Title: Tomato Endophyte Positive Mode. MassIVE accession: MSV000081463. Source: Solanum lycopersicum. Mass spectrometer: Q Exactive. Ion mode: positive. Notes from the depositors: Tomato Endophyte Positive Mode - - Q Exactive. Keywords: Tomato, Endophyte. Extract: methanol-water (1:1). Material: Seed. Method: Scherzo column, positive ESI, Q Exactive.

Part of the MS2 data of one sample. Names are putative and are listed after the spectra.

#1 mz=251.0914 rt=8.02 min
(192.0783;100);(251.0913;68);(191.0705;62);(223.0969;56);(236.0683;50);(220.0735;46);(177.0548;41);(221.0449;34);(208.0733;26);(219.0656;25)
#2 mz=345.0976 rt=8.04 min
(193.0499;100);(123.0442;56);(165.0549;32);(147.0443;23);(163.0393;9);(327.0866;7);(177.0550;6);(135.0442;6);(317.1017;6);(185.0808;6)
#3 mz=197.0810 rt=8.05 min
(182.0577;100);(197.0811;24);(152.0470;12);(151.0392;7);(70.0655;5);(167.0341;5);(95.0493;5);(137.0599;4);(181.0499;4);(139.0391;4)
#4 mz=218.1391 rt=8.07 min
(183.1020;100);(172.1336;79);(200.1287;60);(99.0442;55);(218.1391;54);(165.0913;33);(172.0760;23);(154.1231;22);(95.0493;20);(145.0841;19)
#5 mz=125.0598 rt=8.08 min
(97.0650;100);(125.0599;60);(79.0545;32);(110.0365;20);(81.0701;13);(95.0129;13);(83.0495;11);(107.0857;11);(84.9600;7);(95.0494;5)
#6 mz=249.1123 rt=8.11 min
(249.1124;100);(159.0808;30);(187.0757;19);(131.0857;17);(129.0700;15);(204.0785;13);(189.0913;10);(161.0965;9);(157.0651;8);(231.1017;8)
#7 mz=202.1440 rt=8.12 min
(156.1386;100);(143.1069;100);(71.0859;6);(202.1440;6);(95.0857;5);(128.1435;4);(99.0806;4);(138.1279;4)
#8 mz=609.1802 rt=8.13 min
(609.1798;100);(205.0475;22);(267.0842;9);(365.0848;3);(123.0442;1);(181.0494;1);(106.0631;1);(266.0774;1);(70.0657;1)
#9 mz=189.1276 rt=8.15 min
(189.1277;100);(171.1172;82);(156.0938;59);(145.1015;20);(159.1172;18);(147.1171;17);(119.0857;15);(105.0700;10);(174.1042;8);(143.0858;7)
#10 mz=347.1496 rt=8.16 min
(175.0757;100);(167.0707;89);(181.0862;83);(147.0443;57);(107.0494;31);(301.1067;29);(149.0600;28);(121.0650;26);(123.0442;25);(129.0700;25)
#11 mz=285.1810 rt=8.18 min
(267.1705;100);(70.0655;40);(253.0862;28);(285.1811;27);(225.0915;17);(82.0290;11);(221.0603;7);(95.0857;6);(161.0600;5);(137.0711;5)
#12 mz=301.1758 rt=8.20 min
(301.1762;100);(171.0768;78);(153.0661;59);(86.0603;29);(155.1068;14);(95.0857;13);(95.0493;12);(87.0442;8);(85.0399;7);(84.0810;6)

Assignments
1 (251.0914): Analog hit: 3,4,5-Trimethoxycinnamic acid | COc1cc(C=CC(=O)O)cc(OC)c1OC | [M+H-H2O]+ | delta +30.0106 | +CH2O. That gives C13H15O5+. The scaffold is a hypothesis.
Assigned peaks: m/z 177.0548 C10H9O3+ (C3H6O2 lost); m/z 191.0705 C11H11O3+ (C2H4O2 lost); m/z 192.0783 C11H12O3+•; m/z 208.0733 C11H12O4+•; m/z 219.0656 C12H11O4+ (CH4O lost); m/z 220.0735 C12H12O4+•; m/z 221.0449 C11H9O5+ (C2H6 lost); m/z 223.0969 C12H15O4+ (CO lost); m/z 236.0683 C12H12O5+•; m/z 251.0913 precursor
2 (345.0976): Ion formula C18H17O7+; adduct and structure open.
Assigned peaks: m/z 123.0442 C7H7O2+; m/z 135.0442 C8H7O2+; m/z 147.0443 C9H7O2+; m/z 163.0393 C9H7O3+; m/z 165.0549 C9H9O3+; m/z 177.0550 C10H9O3+; m/z 193.0499 C10H9O4+; m/z 317.1017 C17H17O6+ (CO lost); m/z 327.0866 C18H15O6+ (H2O lost)
3 (197.0810): Ion formula C10H13O4+; adduct and structure open.
Assigned peaks: m/z 95.0493 C6H7O+; m/z 137.0599 C8H9O2+ (C2H4O2 lost); m/z 151.0392 C8H7O3+ (C2H6O lost); m/z 152.0470 C8H8O3+•; m/z 167.0341 C8H7O4+ (C2H6 lost); m/z 182.0577 C9H10O4+•; m/z 197.0811 precursor
4 (218.1391): Ion formula C10H20NO4+; adduct and structure open.
Assigned peaks: m/z 95.0493 C6H7O+; m/z 99.0442 C5H7O2+; m/z 154.1231 C9H16NO+ (CH2O2 + H2O lost); m/z 165.0913 C10H13O2+ (2 H2O + NH3 lost); m/z 172.1336 C9H18NO2+ (CH2O2 lost); m/z 183.1020 C10H15O3+ (H2O + NH3 lost); m/z 200.1287 C10H18NO3+ (H2O lost); m/z 218.1391 precursor
5 (125.0598): Ion formula C7H9O2+; adduct and structure open. Class: Phenols.
Assigned peaks: m/z 79.0545 C6H7+ (CH2O2 lost); m/z 81.0701 C6H9+ (CO2 lost); m/z 83.0495 C5H7O+ (C2H2O lost); m/z 95.0129 C5H3O2+ (C2H6 lost); m/z 95.0494 C6H7O+ (CH2O lost); m/z 97.0650 C6H9O+ (CO lost); m/z 110.0365 C6H6O2+•; m/z 125.0599 precursor
6 (249.1123): Ion formula C14H17O4+; adduct and structure open.
Assigned peaks: m/z 129.0700 C10H9+; m/z 131.0857 C10H11+; m/z 157.0651 C11H9O+ (C3H8O3 lost); m/z 159.0808 C11H11O+ (C3H6O3 lost); m/z 161.0965 C11H13O+ (C3H4O3 lost); m/z 187.0757 C12H11O2+ (C2H6O2 lost); m/z 189.0913 C12H13O2+ (C2H4O2 lost); m/z 204.0785 C12H12O3+•; m/z 231.1017 C14H15O3+ (H2O lost); m/z 249.1124 precursor
7 (202.1440): Likely formula C10H19NO3 ([M+H]+, ion C10H20NO3+). Class: Carboxylic acids and derivatives.
Assigned peaks: m/z 71.0859 C5H11+; m/z 95.0857 C7H11+; m/z 143.1069 C8H15O2+ (C2H5NO lost); m/z 156.1386 C9H18NO+ (CH2O2 lost); m/z 202.1440 precursor
8 (609.1802): Likely formula C26H34O15 ([M+Na]+, ion C26H34NaO15+). Class: Tannins.
Structure candidates for C26H34O15 [M+Na]+, most likely first: 0.22 COc1cc(C(=O)OCC2OC(OC(CO)C(O)c3cc(OC)c(O)c(OC)c3)C(O)C(O)C2O)cc(OC)c1O; 0.15 COc1cc(C(=O)OCC2OC(Oc3c(OC)cc(C(O)C(O)CO)cc3OC)C(O)C(O)C2O)cc(OC)c1O (in silico); 0.63 none of these
Assigned peaks: m/z 123.0442 C7H7O2+; m/z 181.0494 C9H9O4+; m/z 205.0475 C9H10NaO4+; m/z 267.0842 C11H16NaO6+; m/z 365.0848 C15H18NaO9+; m/z 609.1798 precursor
9 (189.1276): Ion formula C13H17O+; adduct and structure open.
Assigned peaks: m/z 105.0700 C8H9+ (C5H8O lost); m/z 119.0857 C9H11+ (C4H6O lost); m/z 143.0858 C11H11+ (C2H6O lost); m/z 145.1015 C11H13+ (C2H4O lost); m/z 147.1171 C11H15+ (C2H2O lost); m/z 156.0938 C12H12+•; m/z 159.1172 C12H15+ (CH2O lost); m/z 171.1172 C13H15+ (H2O lost); m/z 189.1277 precursor
10 (347.1496): Ion formula C19H23O6+; adduct and structure open.
Assigned peaks: m/z 107.0494 C7H7O+; m/z 121.0650 C8H9O+; m/z 123.0442 C7H7O2+; m/z 129.0700 C10H9+; m/z 147.0443 C9H7O2+; m/z 149.0600 C9H9O2+; m/z 167.0707 C9H11O3+; m/z 175.0757 C11H11O2+; m/z 181.0862 C10H13O3+; m/z 301.1067 C17H17O5+ (C2H6O lost)
11 (285.1810): Ion formula C14H25N2O4+; adduct and structure open.
Assigned peaks: m/z 70.0655 C4H8N+; m/z 82.0290 C4H4NO+; m/z 95.0857 C7H11+; m/z 137.0711 C7H9N2O+; m/z 267.1705 C14H23N2O3+ (H2O lost); m/z 285.1811 precursor
12 (301.1758): Best formula C14H24N2O5 as [M+H]+; not identified further.
Assigned peaks: m/z 84.0810 C5H10N+; m/z 85.0399 C3H5N2O+; m/z 86.0603 C4H8NO+; m/z 87.0442 C4H7O2+; m/z 95.0493 C6H7O+; m/z 95.0857 C7H11+; m/z 153.0661 C7H9N2O2+; m/z 155.1068 C9H15O2+; m/z 171.0768 C7H11N2O3+; m/z 301.1762 precursor
